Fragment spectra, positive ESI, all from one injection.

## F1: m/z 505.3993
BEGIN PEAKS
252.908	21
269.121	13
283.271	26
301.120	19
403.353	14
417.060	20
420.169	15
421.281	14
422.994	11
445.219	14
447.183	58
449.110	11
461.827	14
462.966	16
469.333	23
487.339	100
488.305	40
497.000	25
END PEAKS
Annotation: No annotation. RT = 25.8 min

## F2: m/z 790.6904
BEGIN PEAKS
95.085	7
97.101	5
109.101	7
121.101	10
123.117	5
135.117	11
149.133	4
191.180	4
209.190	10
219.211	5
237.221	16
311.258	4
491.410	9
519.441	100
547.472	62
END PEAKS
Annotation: Level 3: TG 46:3 | C49H88O6 | [M+NH4]+. Sum composition; the individual chains are not resolved. RT = 25.9 min.
Fragment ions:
- 547.472: C35H63O4+
- 519.441: C33H59O4+
- 491.410: C31H55O4+
- 311.258: C19H35O3+
- 237.221: C16H29O+
- 219.211: C16H27+
- 209.190: C14H25O+
- 191.180: C14H23+
- 149.133: C11H17+
- 135.117: C10H15+
- 123.117: C9H15+
- 121.101: C9H13+
- 109.101: C8H13+
- 97.101: C7H13+
- 95.085: C7H11+

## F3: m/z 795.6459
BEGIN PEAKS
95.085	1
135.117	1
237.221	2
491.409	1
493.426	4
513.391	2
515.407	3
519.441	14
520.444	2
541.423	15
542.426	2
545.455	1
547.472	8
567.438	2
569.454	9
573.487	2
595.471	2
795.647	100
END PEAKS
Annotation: Likely formula C49H88O6 ([M+Na]+, ion C49H88NaO6+). (p = 0.92). RT = 26.0 min.
Fragment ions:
- 795.647: precursor
- 595.471: C37H64NaO4+
- 567.438: C35H60NaO4+
- 547.472: C35H63O4+
- 519.441: C33H59O4+
- 493.426: C31H57O4+
- 237.221: C16H29O+
- 135.117: C10H15+
- 95.085: C7H11+

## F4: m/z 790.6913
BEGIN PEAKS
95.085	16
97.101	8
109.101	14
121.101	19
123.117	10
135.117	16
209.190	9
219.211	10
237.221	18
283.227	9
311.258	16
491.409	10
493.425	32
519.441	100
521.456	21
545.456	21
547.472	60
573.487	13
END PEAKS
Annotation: triacylglycerol; TG 46:3; C49H88O6; [M+NH4]+. Only the total of carbons and double bonds is known. RT = 26.0 min.
Fragment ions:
- 573.487: C37H65O4+
- 547.472: C35H63O4+
- 545.456: C35H61O4+
- 521.456: C33H61O4+
- 519.441: C33H59O4+
- 493.425: C31H57O4+
- 491.409: C31H55O4+
- 311.258: C19H35O3+
- 283.227: C17H31O3+
- 237.221: C16H29O+
- 219.211: C16H27+
- 209.190: C14H25O+
- 135.117: C10H15+
- 123.117: C9H15+
- 121.101: C9H13+
- 109.101: C8H13+
- 97.101: C7H13+
- 95.085: C7H11+

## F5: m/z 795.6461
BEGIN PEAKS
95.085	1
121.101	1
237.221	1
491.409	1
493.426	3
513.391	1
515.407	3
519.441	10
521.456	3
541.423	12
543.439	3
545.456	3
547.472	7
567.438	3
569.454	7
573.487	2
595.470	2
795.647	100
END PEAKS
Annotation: Likely formula C49H88O6 ([M+Na]+, ion C49H88NaO6+). (p = 0.92). RT = 26.1 min.
Fragment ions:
- 795.647: precursor
- 595.470: C37H64NaO4+
- 567.438: C35H60NaO4+
- 515.407: C31H56NaO4+
- 493.426: C31H57O4+
- 237.221: C16H29O+
- 121.101: C9H13+
- 95.085: C7H11+

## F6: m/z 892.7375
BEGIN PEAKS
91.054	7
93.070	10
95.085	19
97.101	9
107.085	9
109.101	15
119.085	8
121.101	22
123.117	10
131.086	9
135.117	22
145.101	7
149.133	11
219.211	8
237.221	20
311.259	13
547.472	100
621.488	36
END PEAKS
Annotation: [M+NH4]+ of TG 54:8, C57H94O6 (rule-based lipid annotation). RT = 26.2 min.
Fragment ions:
- 621.488: C41H65O4+
- 547.472: C35H63O4+
- 311.259: C19H35O3+
- 237.221: C16H29O+
- 219.211: C16H27+
- 149.133: C11H17+
- 145.101: C11H13+
- 135.117: C10H15+
- 131.086: C10H11+
- 123.117: C9H15+
- 121.101: C9H13+
- 119.085: C9H11+
- 109.101: C8H13+
- 107.085: C8H11+
- 97.101: C7H13+
- 95.085: C7H11+
- 93.070: C7H9+
- 91.054: C7H7+

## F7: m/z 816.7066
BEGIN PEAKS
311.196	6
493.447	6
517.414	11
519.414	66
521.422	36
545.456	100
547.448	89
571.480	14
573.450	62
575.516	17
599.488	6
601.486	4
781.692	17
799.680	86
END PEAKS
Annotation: Likely formula C51H90O6 ([M+NH4]+, ion C51H94NO6+). (p = 1.00). RT = 26.2 min.
Fragment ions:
- 799.680: C51H91O6+ (loss of NH3)
- 781.692: C51H91NO4+•
- 573.450: C36H61O5+
- 545.456: C35H61O4+
- 521.422: C32H57O5+
- 517.414: C32H55NO4+•

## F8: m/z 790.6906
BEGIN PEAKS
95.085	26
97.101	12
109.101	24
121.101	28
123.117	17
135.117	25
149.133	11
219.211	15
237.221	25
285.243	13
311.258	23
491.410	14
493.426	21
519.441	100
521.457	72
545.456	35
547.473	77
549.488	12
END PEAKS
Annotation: Level 3: TG 46:3 | C49H88O6 | [M+NH4]+. RT = 26.2 min.
Fragment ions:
- 549.488: C35H65O4+
- 547.473: C35H63O4+
- 545.456: C35H61O4+
- 521.457: C33H61O4+
- 519.441: C33H59O4+
- 493.426: C31H57O4+
- 491.410: C31H55O4+
- 311.258: C19H35O3+
- 285.243: C17H33O3+
- 237.221: C16H29O+
- 219.211: C16H27+
- 149.133: C11H17+
- 135.117: C10H15+
- 123.117: C9H15+
- 121.101: C9H13+
- 109.101: C8H13+
- 97.101: C7H13+
- 95.085: C7H11+

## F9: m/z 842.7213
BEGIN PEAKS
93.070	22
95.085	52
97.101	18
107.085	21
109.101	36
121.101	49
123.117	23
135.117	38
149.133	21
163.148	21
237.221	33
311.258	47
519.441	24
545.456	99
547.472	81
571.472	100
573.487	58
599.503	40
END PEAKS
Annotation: [M+NH4]+ of TG 50:5, C53H92O6 (rule-based lipid annotation). Only the total of carbons and double bonds is known. RT = 26.2 min.
Fragment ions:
- 599.503: C39H67O4+
- 573.487: C37H65O4+
- 571.472: C37H63O4+
- 547.472: C35H63O4+
- 545.456: C35H61O4+
- 519.441: C33H59O4+
- 311.258: C19H35O3+
- 237.221: C16H29O+
- 163.148: C12H19+
- 149.133: C11H17+
- 135.117: C10H15+
- 123.117: C9H15+
- 121.101: C9H13+
- 109.101: C8H13+
- 107.085: C8H11+
- 97.101: C7H13+
- 95.085: C7H11+
- 93.070: C7H9+

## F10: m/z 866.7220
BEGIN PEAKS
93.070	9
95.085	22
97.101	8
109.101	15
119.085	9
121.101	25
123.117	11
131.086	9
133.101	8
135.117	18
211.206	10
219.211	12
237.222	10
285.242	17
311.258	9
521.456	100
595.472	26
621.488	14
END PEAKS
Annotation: [M+NH4]+ of TG 52:7, C55H92O6 (rule-based lipid annotation). Sum composition; the individual chains are not resolved. RT = 26.3 min.
Fragment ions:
- 621.488: C41H65O4+
- 595.472: C39H63O4+
- 521.456: C33H61O4+
- 311.258: C19H35O3+
- 285.242: C17H33O3+
- 237.222: C16H29O+
- 219.211: C16H27+
- 211.206: C14H27O+
- 135.117: C10H15+
- 133.101: C10H13+
- 131.086: C10H11+
- 123.117: C9H15+
- 121.101: C9H13+
- 119.085: C9H11+
- 109.101: C8H13+
- 97.101: C7H13+
- 95.085: C7H11+
- 93.070: C7H9+

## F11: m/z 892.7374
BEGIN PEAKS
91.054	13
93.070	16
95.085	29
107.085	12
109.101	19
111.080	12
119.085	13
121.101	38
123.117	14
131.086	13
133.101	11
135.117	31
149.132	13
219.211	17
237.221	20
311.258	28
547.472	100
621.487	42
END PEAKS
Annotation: triacylglycerol; TG 54:8; C57H94O6; [M+NH4]+. RT = 26.3 min.
Fragment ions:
- 621.487: C41H65O4+
- 547.472: C35H63O4+
- 311.258: C19H35O3+
- 237.221: C16H29O+
- 219.211: C16H27+
- 149.132: C11H17+
- 135.117: C10H15+
- 133.101: C10H13+
- 131.086: C10H11+
- 123.117: C9H15+
- 121.101: C9H13+
- 119.085: C9H11+
- 111.080: C7H11O+
- 109.101: C8H13+
- 107.085: C8H11+
- 95.085: C7H11+
- 93.070: C7H9+
- 91.054: C7H7+

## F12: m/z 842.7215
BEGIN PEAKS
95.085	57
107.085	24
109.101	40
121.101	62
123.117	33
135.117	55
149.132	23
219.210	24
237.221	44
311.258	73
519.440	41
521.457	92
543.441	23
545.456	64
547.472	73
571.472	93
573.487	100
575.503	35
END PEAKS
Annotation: Level 3: TG 50:5 | C53H92O6 | [M+NH4]+. Only the total of carbons and double bonds is known. RT = 26.4 min.
Fragment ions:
- 575.503: C37H67O4+
- 573.487: C37H65O4+
- 571.472: C37H63O4+
- 547.472: C35H63O4+
- 545.456: C35H61O4+
- 543.441: C35H59O4+
- 521.457: C33H61O4+
- 519.440: C33H59O4+
- 311.258: C19H35O3+
- 237.221: C16H29O+
- 219.210: C16H27+
- 149.132: C11H17+
- 135.117: C10H15+
- 123.117: C9H15+
- 121.101: C9H13+
- 109.101: C8H13+
- 107.085: C8H11+
- 95.085: C7H11+

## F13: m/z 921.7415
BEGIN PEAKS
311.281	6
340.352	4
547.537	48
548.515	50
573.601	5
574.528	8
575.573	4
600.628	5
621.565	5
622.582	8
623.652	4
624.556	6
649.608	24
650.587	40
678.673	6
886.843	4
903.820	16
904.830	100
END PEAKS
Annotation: Not annotated. RT = 26.5 min

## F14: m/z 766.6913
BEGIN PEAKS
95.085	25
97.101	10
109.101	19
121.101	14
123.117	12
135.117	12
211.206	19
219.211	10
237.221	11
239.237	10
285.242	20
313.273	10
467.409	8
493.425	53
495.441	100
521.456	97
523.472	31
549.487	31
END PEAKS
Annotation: triacylglycerol; TG 44:1; C47H88O6; [M+NH4]+. RT = 26.6 min.
Fragment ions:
- 549.487: C35H65O4+
- 523.472: C33H63O4+
- 521.456: C33H61O4+
- 495.441: C31H59O4+
- 493.425: C31H57O4+
- 467.409: C29H55O4+
- 313.273: C19H37O3+
- 285.242: C17H33O3+
- 239.237: C16H31O+
- 237.221: C16H29O+
- 219.211: C16H27+
- 211.206: C14H27O+
- 135.117: C10H15+
- 123.117: C9H15+
- 121.101: C9H13+
- 109.101: C8H13+
- 97.101: C7H13+
- 95.085: C7H11+

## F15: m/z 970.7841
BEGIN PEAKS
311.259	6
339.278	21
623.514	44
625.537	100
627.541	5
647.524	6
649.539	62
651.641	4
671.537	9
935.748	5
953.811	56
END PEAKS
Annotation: Composition C63H104NO6+; not identified further. (p = 0.92). RT = 26.7 min.
Fragment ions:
- 935.748: C63H99O5+ (loss of H2O + NH3)
- 671.537: C46H71O3+
- 651.641: C46H83O+
- 649.539: C40H73O6+
- 647.524: C40H71O6+
- 623.514: C37H69NO6+•
- 311.259: C19H35O3+

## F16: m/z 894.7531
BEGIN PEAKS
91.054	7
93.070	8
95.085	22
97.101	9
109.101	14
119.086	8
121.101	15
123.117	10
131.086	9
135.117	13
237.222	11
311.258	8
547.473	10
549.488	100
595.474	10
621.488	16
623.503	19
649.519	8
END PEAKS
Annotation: triacylglycerol; TG 54:7; C57H96O6; [M+NH4]+. RT = 26.7 min.
Fragment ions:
- 649.519: C43H69O4+
- 623.503: C41H67O4+
- 621.488: C41H65O4+
- 595.474: C39H63O4+
- 549.488: C35H65O4+
- 547.473: C35H63O4+
- 311.258: C19H35O3+
- 237.222: C16H29O+
- 135.117: C10H15+
- 131.086: C10H11+
- 123.117: C9H15+
- 121.101: C9H13+
- 119.086: C9H11+
- 109.101: C8H13+
- 97.101: C7H13+
- 95.085: C7H11+
- 93.070: C7H9+
- 91.054: C7H7+

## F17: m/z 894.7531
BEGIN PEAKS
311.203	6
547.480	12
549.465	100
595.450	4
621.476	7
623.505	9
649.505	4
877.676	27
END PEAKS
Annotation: Best ion formula, uncertain: C57H100NO6+. RT = 26.7 min.
Fragment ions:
- 623.505: C41H67O4+
- 549.465: C38H61O2+

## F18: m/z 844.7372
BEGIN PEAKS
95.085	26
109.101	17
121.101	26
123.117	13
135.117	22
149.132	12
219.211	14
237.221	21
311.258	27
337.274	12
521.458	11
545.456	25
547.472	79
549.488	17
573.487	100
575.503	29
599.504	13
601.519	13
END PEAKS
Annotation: Level 3: TG 50:4 | C53H94O6 | [M+NH4]+. RT = 26.7 min.
Fragment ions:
- 601.519: C39H69O4+
- 599.504: C39H67O4+
- 575.503: C37H67O4+
- 573.487: C37H65O4+
- 549.488: C35H65O4+
- 547.472: C35H63O4+
- 545.456: C35H61O4+
- 521.458: C33H61O4+
- 337.274: C21H37O3+
- 311.258: C19H35O3+
- 237.221: C16H29O+
- 219.211: C16H27+
- 149.132: C11H17+
- 135.117: C10H15+
- 123.117: C9H15+
- 121.101: C9H13+
- 109.101: C8H13+
- 95.085: C7H11+

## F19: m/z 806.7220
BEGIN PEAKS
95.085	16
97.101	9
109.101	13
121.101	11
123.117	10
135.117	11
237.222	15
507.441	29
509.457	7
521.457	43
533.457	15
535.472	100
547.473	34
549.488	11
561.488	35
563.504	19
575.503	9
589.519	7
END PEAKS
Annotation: Level 3: TG 47:2 | C50H92O6 | [M+NH4]+. RT = 26.7 min.
Fragment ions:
- 589.519: C38H69O4+
- 575.503: C37H67O4+
- 563.504: C36H67O4+
- 561.488: C36H65O4+
- 549.488: C35H65O4+
- 547.473: C35H63O4+
- 535.472: C34H63O4+
- 533.457: C34H61O4+
- 521.457: C33H61O4+
- 509.457: C32H61O4+
- 507.441: C32H59O4+
- 237.222: C16H29O+
- 135.117: C10H15+
- 123.117: C9H15+
- 121.101: C9H13+
- 109.101: C8H13+
- 97.101: C7H13+
- 95.085: C7H11+

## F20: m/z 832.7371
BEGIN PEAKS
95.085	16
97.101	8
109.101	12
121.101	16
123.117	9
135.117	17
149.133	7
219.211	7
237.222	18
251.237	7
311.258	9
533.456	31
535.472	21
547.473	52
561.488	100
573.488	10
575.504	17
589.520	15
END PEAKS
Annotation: Level 3: TG 49:3 | C52H94O6 | [M+NH4]+. RT = 26.8 min.
Fragment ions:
- 589.520: C38H69O4+
- 575.504: C37H67O4+
- 573.488: C37H65O4+
- 561.488: C36H65O4+
- 547.473: C35H63O4+
- 535.472: C34H63O4+
- 533.456: C34H61O4+
- 311.258: C19H35O3+
- 251.237: C17H31O+
- 237.222: C16H29O+
- 219.211: C16H27+
- 149.133: C11H17+
- 135.117: C10H15+
- 123.117: C9H15+
- 121.101: C9H13+
- 109.101: C8H13+
- 97.101: C7H13+
- 95.085: C7H11+

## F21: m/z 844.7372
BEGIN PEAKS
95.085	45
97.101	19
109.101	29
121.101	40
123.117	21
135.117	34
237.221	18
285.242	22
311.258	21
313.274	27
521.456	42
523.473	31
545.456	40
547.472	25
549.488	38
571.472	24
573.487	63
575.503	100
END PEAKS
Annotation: [M+NH4]+ of TG 50:4, C53H94O6 (rule-based lipid annotation). RT = 26.9 min.
Fragment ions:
- 575.503: C37H67O4+
- 573.487: C37H65O4+
- 571.472: C37H63O4+
- 549.488: C35H65O4+
- 547.472: C35H63O4+
- 545.456: C35H61O4+
- 523.473: C33H63O4+
- 521.456: C33H61O4+
- 313.274: C19H37O3+
- 311.258: C19H35O3+
- 285.242: C17H33O3+
- 237.221: C16H29O+
- 135.117: C10H15+
- 123.117: C9H15+
- 121.101: C9H13+
- 109.101: C8H13+
- 97.101: C7H13+
- 95.085: C7H11+

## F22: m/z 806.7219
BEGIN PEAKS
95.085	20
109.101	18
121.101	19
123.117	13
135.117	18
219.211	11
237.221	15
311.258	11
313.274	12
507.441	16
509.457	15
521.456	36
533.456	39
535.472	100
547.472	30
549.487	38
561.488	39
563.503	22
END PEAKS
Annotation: Lipid: TG 47:2 (C50H92O6, [M+NH4]+). RT = 26.9 min.
Fragment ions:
- 563.503: C36H67O4+
- 561.488: C36H65O4+
- 549.487: C35H65O4+
- 547.472: C35H63O4+
- 535.472: C34H63O4+
- 533.456: C34H61O4+
- 521.456: C33H61O4+
- 509.457: C32H61O4+
- 507.441: C32H59O4+
- 313.274: C19H37O3+
- 311.258: C19H35O3+
- 237.221: C16H29O+
- 219.211: C16H27+
- 135.117: C10H15+
- 123.117: C9H15+
- 121.101: C9H13+
- 109.101: C8H13+
- 95.085: C7H11+

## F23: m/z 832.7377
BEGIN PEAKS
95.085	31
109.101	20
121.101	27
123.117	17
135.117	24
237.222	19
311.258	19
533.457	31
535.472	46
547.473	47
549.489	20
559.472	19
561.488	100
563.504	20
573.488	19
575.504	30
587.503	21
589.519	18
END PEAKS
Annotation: Lipid: TG 49:3 (C52H94O6, [M+NH4]+). RT = 26.9 min.
Fragment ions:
- 589.519: C38H69O4+
- 587.503: C38H67O4+
- 575.504: C37H67O4+
- 573.488: C37H65O4+
- 563.504: C36H67O4+
- 561.488: C36H65O4+
- 559.472: C36H63O4+
- 549.489: C35H65O4+
- 547.473: C35H63O4+
- 535.472: C34H63O4+
- 533.457: C34H61O4+
- 311.258: C19H35O3+
- 237.222: C16H29O+
- 135.117: C10H15+
- 123.117: C9H15+
- 121.101: C9H13+
- 109.101: C8H13+
- 95.085: C7H11+

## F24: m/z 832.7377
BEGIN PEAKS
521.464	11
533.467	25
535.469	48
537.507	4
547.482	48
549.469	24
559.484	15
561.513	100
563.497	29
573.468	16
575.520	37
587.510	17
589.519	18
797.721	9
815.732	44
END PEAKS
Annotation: Composition C52H98NO6+; not identified further. (p = 0.95). RT = 26.9 min.
Fragment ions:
- 815.732: C52H97NO5+•
- 589.519: C38H69O4+
- 561.513: C36H67NO3+•

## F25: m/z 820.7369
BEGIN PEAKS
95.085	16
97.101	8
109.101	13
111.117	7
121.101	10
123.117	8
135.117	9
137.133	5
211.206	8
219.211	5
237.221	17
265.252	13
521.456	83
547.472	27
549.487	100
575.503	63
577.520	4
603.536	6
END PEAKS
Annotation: Lipid: TG 48:2 (C51H94O6, [M+NH4]+). RT = 26.9 min.
Fragment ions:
- 603.536: C39H71O4+
- 577.520: C37H69O4+
- 575.503: C37H67O4+
- 549.487: C35H65O4+
- 547.472: C35H63O4+
- 521.456: C33H61O4+
- 265.252: C18H33O+
- 237.221: C16H29O+
- 219.211: C16H27+
- 211.206: C14H27O+
- 137.133: C10H17+
- 135.117: C10H15+
- 123.117: C9H15+
- 121.101: C9H13+
- 111.117: C8H15+
- 109.101: C8H13+
- 97.101: C7H13+
- 95.085: C7H11+

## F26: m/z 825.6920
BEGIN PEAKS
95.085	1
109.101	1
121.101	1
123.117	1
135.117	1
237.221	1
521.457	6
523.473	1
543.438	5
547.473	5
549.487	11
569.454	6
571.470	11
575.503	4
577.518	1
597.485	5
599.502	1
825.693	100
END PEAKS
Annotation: Likely formula C51H94O6 ([M+Na]+, ion C51H94NaO6+). Likely class: Glycerolipids. (p = 0.99). RT = 27.1 min.
Fragment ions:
- 825.693: precursor
- 597.485: C37H66NaO4+
- 569.454: C35H62NaO4+
- 547.473: C35H63O4+
- 523.473: C33H63O4+
- 521.457: C33H61O4+
- 237.221: C16H29O+
- 135.117: C10H15+
- 123.117: C9H15+
- 121.101: C9H13+
- 109.101: C8H13+
- 95.085: C7H11+

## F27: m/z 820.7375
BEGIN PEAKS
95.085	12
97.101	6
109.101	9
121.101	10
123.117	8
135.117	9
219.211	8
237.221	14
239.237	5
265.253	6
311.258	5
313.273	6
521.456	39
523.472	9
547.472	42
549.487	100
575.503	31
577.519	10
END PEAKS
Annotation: Level 3: TG 48:2 | C51H94O6 | [M+NH4]+. RT = 27.1 min.
Fragment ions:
- 577.519: C37H69O4+
- 575.503: C37H67O4+
- 549.487: C35H65O4+
- 547.472: C35H63O4+
- 523.472: C33H63O4+
- 521.456: C33H61O4+
- 313.273: C19H37O3+
- 311.258: C19H35O3+
- 265.253: C18H33O+
- 239.237: C16H31O+
- 237.221: C16H29O+
- 219.211: C16H27+
- 135.117: C10H15+
- 123.117: C9H15+
- 121.101: C9H13+
- 109.101: C8H13+
- 97.101: C7H13+
- 95.085: C7H11+

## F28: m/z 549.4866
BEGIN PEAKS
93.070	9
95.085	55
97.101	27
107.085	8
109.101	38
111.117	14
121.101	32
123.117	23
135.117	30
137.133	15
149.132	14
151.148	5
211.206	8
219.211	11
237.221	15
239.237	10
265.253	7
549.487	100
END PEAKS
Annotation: Composition C35H65O4+; not identified further. Likely class: Glycerolipids. (p = 0.99). RT = 27.1 min.
Fragment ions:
- 549.487: precursor
- 265.253: C18H33O+
- 239.237: C16H31O+
- 237.221: C16H29O+
- 219.211: C16H27+
- 211.206: C14H27O+
- 151.148: C11H19+
- 149.132: C11H17+
- 137.133: C10H17+
- 135.117: C10H15+
- 123.117: C9H15+
- 121.101: C9H13+
- 111.117: C8H15+
- 109.101: C8H13+
- 107.085: C8H11+
- 97.101: C7H13+
- 95.085: C7H11+
- 93.070: C7H9+

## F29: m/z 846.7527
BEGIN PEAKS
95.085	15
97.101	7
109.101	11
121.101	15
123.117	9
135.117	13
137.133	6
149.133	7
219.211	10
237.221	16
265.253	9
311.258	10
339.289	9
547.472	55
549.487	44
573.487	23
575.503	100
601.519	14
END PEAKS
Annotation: [M+NH4]+ of TG 50:3, C53H96O6 (rule-based lipid annotation). Only the total of carbons and double bonds is known. RT = 27.1 min.
Fragment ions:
- 601.519: C39H69O4+
- 575.503: C37H67O4+
- 573.487: C37H65O4+
- 549.487: C35H65O4+
- 547.472: C35H63O4+
- 339.289: C21H39O3+
- 311.258: C19H35O3+
- 265.253: C18H33O+
- 237.221: C16H29O+
- 219.211: C16H27+
- 149.133: C11H17+
- 137.133: C10H17+
- 135.117: C10H15+
- 123.117: C9H15+
- 121.101: C9H13+
- 109.101: C8H13+
- 97.101: C7H13+
- 95.085: C7H11+

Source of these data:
Source: Homo sapiens
MS platform: LTQ Orbitrap Velos
This injection: time: 48 h post infection; strain: Huh7 cell line; method: positive ion mode lipidomics, LC-MS/MS; material: cultured cells (lipid extract); treatment: Zika virus infection
Dataset: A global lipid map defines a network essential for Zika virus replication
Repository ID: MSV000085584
